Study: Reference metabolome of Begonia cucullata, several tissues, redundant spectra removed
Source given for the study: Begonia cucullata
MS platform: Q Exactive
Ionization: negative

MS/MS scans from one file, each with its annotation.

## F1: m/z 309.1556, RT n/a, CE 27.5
minor [up to 15%]: m/z 71.014,85.029 [C4H5O2-],101.024,161.025,249.134
major [over 50%]: m/z 59.014 [C2H3O2-]
ID: Composition C13H25O8-; not identified further. (p = 1.00)

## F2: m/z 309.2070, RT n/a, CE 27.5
minor [up to 15%]: m/z 97.066 [C6H9O-],165.128 [C11H17O-],181.123 [C11H17O2-],211.134 [C12H19O3-],240.137,247.206,273.186,292.201
moderate [15 to 50%]: m/z 291.197 [C18H27O3-]
major [over 50%]: m/z 309.207 [C18H29O4- precursor]
ID: Composition C18H29O4-; not identified further. (p = 1.00)

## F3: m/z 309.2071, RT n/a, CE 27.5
minor [up to 15%]: m/z 163.113 [C11H15O-],165.129 [C11H17O-],179.145,181.123,223.134 [C13H19O3-],247.207 [C17H27O-],273.186,292.200
major [over 50%]: m/z 291.197 [C18H27O3-],309.207 [C18H29O4- precursor]
ID: Composition C18H29O4-; not identified further. (p = 1.00)

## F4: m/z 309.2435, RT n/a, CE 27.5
minor [up to 15%]: m/z 57.035,59.014 [C2H3O2-],96.960,113.097,278.221
moderate [15 to 50%]: m/z 179.144 [C12H19O-]
major [over 50%]: m/z 277.217 [C18H29O2-],309.243 [C19H33O3- precursor]
ID: Ion C19H33O3-, likely [M-H]- of C19H34O3; structure open. (p = 0.85)

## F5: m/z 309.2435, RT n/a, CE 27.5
minor [up to 15%]: m/z 59.014 [C2H3O2-],96.960,278.221,291.196
major [over 50%]: m/z 277.217 [C18H29O2-],309.243 [C19H33O3- precursor]
ID: Ion C19H33O3-, likely [M-H]- of C19H34O3; structure open. Likely class: Fatty Acyls. (p = 0.96)

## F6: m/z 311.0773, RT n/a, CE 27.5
minor [up to 15%]: m/z 59.014 [C2H3O2-],73.029 [C3H5O2-],117.034 [C8H5O-],149.061 [C9H9O2-],178.027,194.054
moderate [15 to 50%]: m/z 87.009 [C3H3O3-]
major [over 50%]: m/z 117.019 [C4H5O4-],134.037 [C8H6O2-•],193.050 [C10H9O4-]
ID: Composition C14H15O8-; not identified further. Likely class: Cinnamic acids and derivatives. (p = 1.00)

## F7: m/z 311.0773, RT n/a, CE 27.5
minor [up to 15%]: m/z 55.019,59.014 [C2H3O2-],85.029,131.035 [C5H7O4-],161.024 [C9H5O3-],165.040,179.035 [C9H7O4-]
moderate [15 to 50%]: m/z 73.029 [C3H5O2-],135.045 [C8H7O2-]
major [over 50%]: m/z 149.045 [C5H9O5-]
ID: [M-H]- of C14H16O8. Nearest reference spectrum 4-[(E)-3-(3,4-dihydroxyphenyl)prop-2-enoyl]oxy-2,3-dihydroxy-2-methylbutanoic acid, CC(O)(C(=O)O)C(O)COC(=O)C=Cc1ccc(O)c(O)c1; the fit is partial, so an isomer is as likely. Ambiguous: 2-[(E)-3-(3,4-dihydroxyphenyl)prop-2-enoyl]oxy-3,4-dihydroxy-2-methylbutanoic acid (CC(OC(=O)C=Cc1ccc(O)c(O)c1)(C(=O)O)C(O)CO) fits too.

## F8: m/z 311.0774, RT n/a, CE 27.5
minor [up to 15%]: m/z 59.014 [C2H3O2-],72.993,87.009 [C3H3O3-],117.020 [C4H5O4-],117.034,311.079 [C14H15O8- precursor]
moderate [15 to 50%]: m/z 75.009 [C2H3O3-],134.037 [C8H6O2-•],193.050 [C10H9O4-]
major [over 50%]: m/z 135.030 [C4H7O5-]
ID: Ion C14H15O8-, likely [M-H]- of C14H16O8; structure open. Likely class: Cinnamic acids and derivatives. (p = 0.96).
Chance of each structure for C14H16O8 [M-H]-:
- COc1cc(C=CC(=O)OC(C(=O)O)C(O)CO)ccc1O (in silico), p=0.09
- COc1cc(C=CC(=O)OC(CO)C(O)C(=O)O)ccc1O (in silico), p=0.05
- COc1cc(C=CC(=O)OCC(O)C(O)C(=O)O)ccc1O (in silico), p=0.03
- not listed, p=0.83

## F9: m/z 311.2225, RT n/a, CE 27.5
minor [up to 15%]: m/z 58.006,59.014 [C2H3O2-],127.076 [C7H11O2-],181.123 [C11H17O2-],183.139 [C11H19O2-],201.113 [C10H17O4-],213.149 [C12H21O3-],241.144,293.210
major [over 50%]: m/z 311.223 [C18H31O4- precursor]
ID: Composition C18H31O4-; not identified further. (p = 1.00)

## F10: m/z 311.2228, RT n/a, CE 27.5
minor [up to 15%]: m/z 59.014 [C2H3O2-],113.098 [C7H13O-],129.092 [C7H13O2-],171.103 [C9H15O3-],181.124 [C11H17O2-],197.118,199.134 [C11H19O3-],293.212 [C18H29O3-]
moderate [15 to 50%]: m/z 211.134 [C12H19O3-]
major [over 50%]: m/z 311.223 [C18H31O4- precursor]
ID: Composition C18H31O4-; not identified further. (p = 1.00)

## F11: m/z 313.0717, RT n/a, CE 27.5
minor [up to 15%]: m/z 122.033,181.066 [C13H9O-],225.056 [C14H9O3-]
moderate [15 to 50%]: m/z 313.072 [C17H13O6- precursor]
major [over 50%]: m/z 121.030 [C7H5O2-]
ID: Ion C17H13O6-, likely [M-H]- of C17H14O6; structure open. (p = 0.98)

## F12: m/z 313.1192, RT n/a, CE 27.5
minor [up to 15%]: m/z 120.046 [C7H6NO-],223.125 [C15H15N2-],270.132
moderate [15 to 50%]: m/z 106.066 [C7H8N-],153.056 [C8H9O3-],242.118 [C15H16NO2-],251.119 [C16H15N2O-],313.119 [C17H17N2O4- precursor]
major [over 50%]: m/z 136.077 [C8H10NO-],269.129 [C16H17N2O2-]
ID: Ion C17H17N2O4-, likely [M-H]- of C17H18N2O4; structure open. Likely class: Benzene and substituted derivatives. (p = 0.96)

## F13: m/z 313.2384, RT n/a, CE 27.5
minor [up to 15%]: m/z 59.014 [C2H3O2-],71.050 [C4H7O-],83.050 [C5H7O-],113.097 [C7H13O-],127.113 [C8H15O-],171.103 [C9H15O3-],292.982,293.210,295.228 [C18H31O3-]
major [over 50%]: m/z 313.238 [C18H33O4- precursor]
ID: Composition C18H33O4-; not identified further. (p = 0.99)

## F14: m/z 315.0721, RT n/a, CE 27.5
minor [up to 15%]: m/z 59.014 [C2H3O2-],71.014,85.030 [C4H5O2-],117.056 [C5H9O3-],165.019
moderate [15 to 50%]: m/z 109.030 [C6H5O2-],153.019 [C7H5O4-]
major [over 50%]: m/z 108.022 [C6H4O2-•],152.011 [C7H4O4-•],315.072 [C13H15O9- precursor]
ID: Ion C13H15O9-, likely [M-H]- of C13H16O9; structure open. Likely class: Organooxygen compounds. (p = 0.99).
Chance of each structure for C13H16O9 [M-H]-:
- gentisic acid 5-O-beta-glucoside, O=C(O)c1cc(OC2OC(CO)C(O)C(O)C2O)ccc1O, p=0.15
- Protocatechuic acid 4-O-beta-glucoside, O=C(O)c1ccc(OC2OC(CO)C(O)C(O)C2O)c(O)c1, p=0.04
- 2,3-dihydroxybenzoic acid 3-O-glucoside, O=C(O)c1cccc(OC2OC(CO)C(O)C(O)C2O)c1O, p=0.03
- 2,5-dihydroxybenzoic acid 2-O-glucoside, O=C(O)c1cc(O)ccc1OC1OC(CO)C(O)C(O)C1O, p=0.03
- not listed, p=0.75

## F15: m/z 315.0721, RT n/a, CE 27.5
minor [up to 15%]: m/z 89.003,106.006,135.030 [C4H7O5-],154.015,198.049,315.072 [C13H15O9- precursor]
moderate [15 to 50%]: m/z 153.056 [C8H9O3-]
major [over 50%]: m/z 121.030 [C7H5O2-],197.045 [C9H9O5-]
ID: Ion C13H15O9-, likely [M-H]- of C13H16O9; structure open. (p = 0.99)

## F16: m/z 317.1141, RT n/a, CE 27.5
minor [up to 15%]: m/z 122.061 [C7H8NO-],124.077 [C7H10NO-],136.077 [C8H10NO-],227.083 [C13H11N2O2-],240.090,243.114 [C14H15N2O2-],274.128,317.114 [C16H17N2O5- precursor]
moderate [15 to 50%]: m/z 255.114 [C15H15N2O2-]
major [over 50%]: m/z 273.124 [C15H17N2O3-]
ID: Ion C16H17N2O5-, likely [M-H]- of C16H18N2O5; structure open. (p = 0.96)

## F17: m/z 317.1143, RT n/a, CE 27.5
minor [up to 15%]: m/z 59.014 [C2H3O2-],99.926,225.067 [C13H9N2O2-],226.075,239.082,240.090,274.128,317.114 [C16H17N2O5- precursor]
major [over 50%]: m/z 255.114 [C15H15N2O2-],273.124 [C15H17N2O3-]
ID: Ion C16H17N2O5-, likely [M-H]- of C16H18N2O5; structure open. (p = 0.92)

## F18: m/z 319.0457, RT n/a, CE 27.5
minor [up to 15%]: m/z 59.014 [C2H3O2-],85.030 [C4H5O2-],119.050 [C8H7O-],257.046 [C14H9O5-]
moderate [15 to 50%]: m/z 57.035 [C3H5O-],117.035 [C8H5O-],173.009 [C6H5O6-]
major [over 50%]: m/z 129.019 [C5H5O4-],145.029 [C9H5O2-],319.046 [C15H11O8- precursor]
ID: Composition C15H11O8-; not identified further. (p = 1.00)

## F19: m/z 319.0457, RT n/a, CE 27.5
minor [up to 15%]: m/z 57.034 [C3H5O-],85.029 [C4H5O2-],145.029 [C9H5O2-],154.999,203.071 [C12H11O3-]
moderate [15 to 50%]: m/z 83.014 [C4H3O2-],119.050 [C8H7O-],163.040 [C9H7O3-],173.009 [C6H5O6-]
major [over 50%]: m/z 129.019 [C5H5O4-]
ID: Ion C15H11O8-, likely [M-H]- of C15H12O8; structure open. (p = 0.97)

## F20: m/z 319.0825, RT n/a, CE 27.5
minor [up to 15%]: m/z 59.014 [C2H3O2-],89.024 [C3H5O3-],137.025 [C7H5O3-],197.045 [C9H9O5-],287.057 [C15H11O6-]
moderate [15 to 50%]: m/z 57.035 [C3H5O-],161.025 [C9H5O3-],164.012,165.019 [C8H5O4-]
major [over 50%]: m/z 125.024 [C6H5O3-]
ID: Ion C16H15O7-, likely [M-H]- of C16H16O7; structure open. (p = 0.98).
Chance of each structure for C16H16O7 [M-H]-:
- COC1(O)Cc2c(O)cc(O)cc2OC1c1ccc(O)c(O)c1, p=0.19
- COC1(c2ccc(O)c(O)c2)Oc2cc(O)cc(O)c2CC1O, p=0.17
- COC1(O)c2ccc(O)cc2OC(c2ccc(O)c(O)c2)C1O, p=0.04
- not listed, p=0.60

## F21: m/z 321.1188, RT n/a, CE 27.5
minor [up to 15%]: m/z 71.050 [C4H7O-],83.014 [C4H3O2-],99.045 [C5H7O2-],279.108 [C11H19O8-]
moderate [15 to 50%]: m/z 59.014 [C2H3O2-],71.014 [C3H3O2-],73.029 [C3H5O2-],101.024 [C4H5O3-],117.056 [C5H9O3-]
major [over 50%]: m/z 321.119 [C13H21O9- precursor]
ID: Composition C13H21O9-; not identified further. (p = 1.00)

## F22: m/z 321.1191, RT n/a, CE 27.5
minor [up to 15%]: m/z 73.030 [C3H5O2-],161.046 [C6H9O5-]
moderate [15 to 50%]: m/z 85.029 [C4H5O2-],89.024 [C3H5O3-],101.024 [C4H5O3-],113.025 [C5H5O3-],119.035 [C4H7O4-]
major [over 50%]: m/z 59.014 [C2H3O2-],71.014 [C3H3O2-],321.119 [C13H21O9- precursor]
ID: Ion C13H21O9-, likely [M-H]- of C13H22O9; structure open. (p = 0.99)

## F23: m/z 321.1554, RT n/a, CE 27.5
minor [up to 15%]: m/z 71.014,89.025
major [over 50%]: m/z 59.014 [C2H3O2-]
ID: Ion C14H25O8-, likely [M-H]- of C14H26O8; structure open. (p = 0.72)

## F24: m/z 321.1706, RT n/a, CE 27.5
minor [up to 15%]: m/z 59.014 [C2H3O2-],122.037,125.097 [C8H13O-],136.053 [C8H8O2-•],149.060 [C9H9O2-],185.118 [C10H17O3-]
moderate [15 to 50%]: m/z 151.076 [C9H11O2-],303.160 [C18H23O4-]
major [over 50%]: m/z 177.056 [C10H9O3-],321.170 [C18H25O5- precursor]
ID: Ion C18H25O5-, likely [M-H]- of C18H26O5; structure open. (p = 1.00)

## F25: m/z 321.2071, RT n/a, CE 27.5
minor [up to 15%]: m/z 59.014 [C2H3O2-],80.965,119.087 [C9H11-],125.097 [C8H13O-],191.108 [C12H15O2-],237.113,245.191 [C17H25O-],290.184
moderate [15 to 50%]: m/z 289.181 [C18H25O3-]
major [over 50%]: m/z 321.207 [C19H29O4- precursor]
ID: Ion C19H29O4-, likely [M-H]- of C19H30O4; structure open. (p = 0.94).
Chance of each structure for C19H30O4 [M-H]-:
- 16-methoxy-9-oxooctadeca-10,12,14-trienoic acid, CCC(C=CC=CC=CC(=O)CCCCCCCC(=O)O)OC, p=0.19
- 17-methoxy-10-oxooctadeca-11,13,15-trienoic acid, COC(C)C=CC=CC=CC(=O)CCCCCCCCC(=O)O, p=0.07
- not listed, p=0.74

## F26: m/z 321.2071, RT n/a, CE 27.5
minor [up to 15%]: m/z 81.035 [C5H5O-],109.066 [C7H9O-],137.061 [C8H9O2-],177.128 [C12H17O-],235.134
moderate [15 to 50%]: m/z 59.014 [C2H3O2-],71.050 [C4H7O-],111.045 [C6H7O2-],289.181 [C18H25O3-]
major [over 50%]: m/z 321.207 [C19H29O4- precursor]
ID: Ion C19H29O4-, likely [M-H]- of C19H30O4; structure open. (p = 0.98)

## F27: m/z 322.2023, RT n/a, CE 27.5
minor [up to 15%]: m/z 128.108 [C7H14NO-],131.091
moderate [15 to 50%]: m/z 322.202 [C18H28NO4- precursor]
major [over 50%]: m/z 130.087 [C6H12NO2-]
ID: Composition C18H28NO4-; not identified further. Likely class: Carboxylic acids and derivatives. (p = 1.00)

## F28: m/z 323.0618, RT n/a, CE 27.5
moderate [15 to 50%]: m/z 71.014 [C3H3O2-],89.024 [C3H5O3-],99.045 [C5H7O2-],101.024 [C4H5O3-],179.056 [C6H11O6-]
major [over 50%]: m/z 57.034 [C3H5O-],59.014 [C2H3O2-],73.029 [C3H5O2-],117.019 [C4H5O4-],161.045 [C6H9O5-]
ID: Ion C11H15O11-, likely [M-H]- of C11H16O11; structure open. (p = 0.95)

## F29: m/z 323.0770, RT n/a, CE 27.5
minor [up to 15%]: m/z 71.050 [C4H7O-],85.030 [C4H5O2-],96.960,99.045 [C5H7O2-],117.056 [C5H9O3-],133.029 [C8H5O2-]
moderate [15 to 50%]: m/z 59.014 [C2H3O2-],143.035 [C6H7O4-],161.025 [C9H5O3-]
major [over 50%]: m/z 161.045 [C6H9O5-]
ID: Ion C15H15O8-, likely [M-H]- of C15H16O8; structure open. Likely class: Cinnamic acids and derivatives. (p = 0.91)

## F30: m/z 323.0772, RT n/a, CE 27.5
minor [up to 15%]: m/z 57.034 [C3H5O-],59.014 [C2H3O2-],71.014 [C3H3O2-],72.993 [C2HO3-],134.037,323.077 [C15H15O8- precursor]
moderate [15 to 50%]: m/z 147.030 [C5H7O5-],160.017,175.040 [C10H7O3-]
major [over 50%]: m/z 85.029 [C4H5O2-]
ID: Level 3: related to the [M-H]- ion of 4-Methylumbelliferyl glucuronide, Cc1cc(=O)oc2cc(OC3OC(C(=O)O)C(O)C(O)C3O)ccc12, with -CO (-27.9949 Da). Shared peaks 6, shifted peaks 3. So [M-H]- of C15H16O8. The formula is firmer than the structure.
